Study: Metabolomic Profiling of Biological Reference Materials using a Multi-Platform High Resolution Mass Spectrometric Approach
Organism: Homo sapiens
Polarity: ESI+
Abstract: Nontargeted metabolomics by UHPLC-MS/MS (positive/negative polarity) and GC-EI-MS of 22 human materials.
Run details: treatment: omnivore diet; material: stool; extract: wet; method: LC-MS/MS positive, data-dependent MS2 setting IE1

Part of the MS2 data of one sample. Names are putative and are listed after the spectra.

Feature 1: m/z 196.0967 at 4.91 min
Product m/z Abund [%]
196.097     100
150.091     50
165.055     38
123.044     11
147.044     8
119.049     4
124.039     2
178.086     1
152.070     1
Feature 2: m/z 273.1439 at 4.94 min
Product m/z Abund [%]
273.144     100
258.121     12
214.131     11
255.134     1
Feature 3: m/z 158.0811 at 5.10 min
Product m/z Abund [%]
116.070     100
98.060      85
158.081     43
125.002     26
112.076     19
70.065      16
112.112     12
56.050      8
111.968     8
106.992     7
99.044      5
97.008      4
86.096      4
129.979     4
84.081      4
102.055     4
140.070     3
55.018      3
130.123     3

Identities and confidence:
1 (196.0967): N-Methyltyrosine, C10H13NO3, [M+H]+, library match (level 2). SMILES CNC(Cc1ccc(O)cc1)C(=O)O.
Fragment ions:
119.049: C8H7O+ (C2H7NO2 lost)
123.044: C7H7O2+ (C3H7NO lost)
147.044: C9H7O2+ (CH7NO lost)
150.091: C9H12NO+ (CH2O2 lost)
165.055: C9H9O3+ (CH5N lost)
196.097: precursor
2 (273.1439): C12H21N2O5+; most likely C12H20N2O5 as [M+H]+. No structure assigned. Class: Carboxylic acids and derivatives.
Possible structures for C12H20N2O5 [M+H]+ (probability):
CCNC1=C(OC)C(=NCC(=O)O)CC(O)(CO)C1 (0.47)
COC1=C(N)CC(CO)CC1=NC(C(=O)O)C(C)O (0.06)
other (0.47)
Fragment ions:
255.134: C12H19N2O4+ (H2O lost)
258.121: C11H18N2O5+•
273.144: precursor
3 (158.0811): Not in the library, but it fragments like 1-Acetylpiperidine-4-carboxylic acid (CC(=O)N1CCC(C(=O)O)CC1) offset by -14.0157 = -CH2. Ion C7H12NO3+, neutral C7H11NO3. The scaffold is a hypothesis.
Fragment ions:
55.018: C3H3O+
56.050: C3H6N+
70.065: C4H8N+ (C3H4O3 lost)
84.081: C5H10N+ (C2H2O3 lost)
98.060: C5H8NO+ (C2H4O2 lost)
112.076: C6H10NO+ (CH2O2 lost)
116.070: C5H10NO2+ (C2H2O lost)
140.070: C7H10NO2+ (H2O lost)
158.081: precursor
